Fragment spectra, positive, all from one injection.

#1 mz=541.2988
[70.0653,100] = C4H8N+
[84.0809,19] = C5H10N+
[129.1023,15] = C6H13N2O+
[130.0865,14] = C6H12NO2+
[141.1024,14] = C7H13N2O+
[147.1128,16] = C6H15N2O2+
[199.1080,10] = C9H15N2O3+
[218.1501,12] = C9H20N3O3+
[315.2029,34] = C14H27N4O4+
[541.2994,43] = precursor
ID: Likely formula C24H40N6O8 ([M+H]+, ion C24H41N6O8+). Class: Polypeptides. Elutes at 0.5 min.
Possible structures for C24H40N6O8 [M+H]+ (probability): 0.22 CC(NC(=O)C1CCCN1C(=O)C(CCC(=O)O)NC(=O)C1CCCN1)C(=O)NC(CCCCN)C(=O)O (in silico); 0.78 not listed

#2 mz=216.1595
[70.0653,65] = C4H8N+
[72.0809,52] = C4H10N+
[84.0445,23] = C4H6NO+
[84.0809,100] = C5H10N+
[84.9598,16]
[86.0965,46] = C5H12N+
[120.0810,13] = C8H10N+ loss of C3H12O3
[129.1024,32]
[130.0863,14] = C6H12NO2+ loss of C5H10O
[198.1486,16] = C11H20NO2+ loss of H2O
ID: Likely formula C11H21NO3 ([M+H]+, ion C11H22NO3+). Elutes at 0.9 min.

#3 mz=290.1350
[60.0448,100] = C2H6NO+
[70.0653,15] = C4H8N+
[72.0809,12] = C4H10N+
[84.0809,17] = C5H10N+
[86.0602,13] = C4H8NO+
[86.0965,23] = C5H12N+
[120.0809,17] = C8H10N+
[159.0767,13] = C6H11N2O3+
[177.0872,57] = C6H13N2O4+
[272.1251,23] = C11H18N3O5+ loss of H2O
ID: Likely formula C11H19N3O6 ([M+H]+, ion C11H20N3O6+). Class: Polypeptides. Elutes at 0.7 min.
Possible structures for C11H19N3O6 [M+H]+ (probability): 0.22 CC(=O)NC(C)C(=O)NC(CO)C(=O)NC(C)C(=O)O (in silico); 0.78 not listed

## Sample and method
Organism: Mus musculus
Acquired on: Q Exactive
Sample: material: large intestine tissue; method: reverse phase C8, positive ESI, Q Exactive Plus, ddMS2; time: 12 days post infection; health: Chagas disease; treatment: Trypanosoma cruzi infection; setting: 7.5 cm from anus
Dataset: Mice GIMap Large-Intestine Positive
